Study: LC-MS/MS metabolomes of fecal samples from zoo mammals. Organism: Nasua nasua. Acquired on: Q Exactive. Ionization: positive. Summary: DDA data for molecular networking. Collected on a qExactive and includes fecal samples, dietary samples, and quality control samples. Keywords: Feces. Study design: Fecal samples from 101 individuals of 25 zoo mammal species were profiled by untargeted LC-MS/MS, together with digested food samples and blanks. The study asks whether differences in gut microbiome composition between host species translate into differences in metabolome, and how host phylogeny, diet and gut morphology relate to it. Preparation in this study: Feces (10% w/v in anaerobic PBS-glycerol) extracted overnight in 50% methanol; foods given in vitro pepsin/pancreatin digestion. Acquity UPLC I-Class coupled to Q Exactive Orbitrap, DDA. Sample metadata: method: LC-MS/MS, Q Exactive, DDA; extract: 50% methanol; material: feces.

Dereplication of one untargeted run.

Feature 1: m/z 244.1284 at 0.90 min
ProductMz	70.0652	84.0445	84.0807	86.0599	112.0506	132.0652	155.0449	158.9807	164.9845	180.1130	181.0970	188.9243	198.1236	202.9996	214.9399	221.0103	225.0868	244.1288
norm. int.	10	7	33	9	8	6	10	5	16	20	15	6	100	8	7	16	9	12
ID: Ion formula probably C10H18N3O4+.
Assigned peaks: m/z 70.0652 C4H8N+ | m/z 84.0445 C4H6NO+ | m/z 84.0807 C5H10N+ | m/z 86.0599 C4H8NO+ | m/z 112.0506 C4H6N3O+ | m/z 132.0652 C5H10NO3+ | m/z 155.0449 C6H7N2O3+ (loss of C4H11NO) | m/z 180.1130 C9H14N3O+ (loss of CH2O2 + H2O) | m/z 181.0970 C9H13N2O2+ (loss of CH5NO2) | m/z 198.1236 C9H16N3O2+ (loss of CH2O2) | m/z 244.1288 C10H18N3O4+ (precursor)

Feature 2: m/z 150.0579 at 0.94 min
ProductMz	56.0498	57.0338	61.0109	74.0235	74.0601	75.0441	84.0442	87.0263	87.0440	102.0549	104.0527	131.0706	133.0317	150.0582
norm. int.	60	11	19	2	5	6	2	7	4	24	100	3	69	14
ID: [M+H]+ of Methionine (C5H11NO2S); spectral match. CSCCC(N)C(=O)O Regioisomers cannot be ruled out by MS2. Compound class: Organic acids and derivatives / Carboxylic acids and derivatives.
Assigned peaks: m/z 56.0498 C3H6N+ (loss of C2H6O2S) | m/z 61.0109 C2H5S+ (loss of C3H7NO2) | m/z 74.0235 C2H4NO2+ (loss of C3H8S) | m/z 74.0601 C3H8NO+ (loss of C2H4OS) | m/z 84.0442 C4H6NO+ (loss of CH6OS) | m/z 87.0263 C4H7S+ (loss of CH5NO2) | m/z 102.0549 C4H8NO2+ (loss of CH4S) | m/z 104.0527 C4H10NS+ (loss of CH2O2) | m/z 133.0317 C5H9O2S+ (loss of NH3) | m/z 150.0582 C5H12NO2S+ (precursor)

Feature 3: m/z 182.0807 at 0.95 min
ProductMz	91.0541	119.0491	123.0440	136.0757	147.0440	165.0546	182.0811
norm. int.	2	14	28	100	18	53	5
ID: C9H11NO3, seen as [M+H]+. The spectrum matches Tyrosine, NC(Cc1ccc(O)cc1)C(=O)O (MSI level 2). A positional isomer or stereoisomer could give the same spectrum. Belongs to Organic acids and derivatives > Carboxylic acids and derivatives.
Assigned peaks: m/z 91.0541 C7H7+ (loss of C2H5NO3) | m/z 119.0491 C8H7O+ (loss of CH5NO2) | m/z 123.0440 C7H7O2+ (loss of C2H5NO) | m/z 136.0757 C8H10NO+ (loss of CH2O2) | m/z 147.0440 C9H7O2+ (loss of H2O + NH3) | m/z 165.0546 C9H9O3+ (loss of NH3) | m/z 182.0811 C9H12NO3+ (precursor)
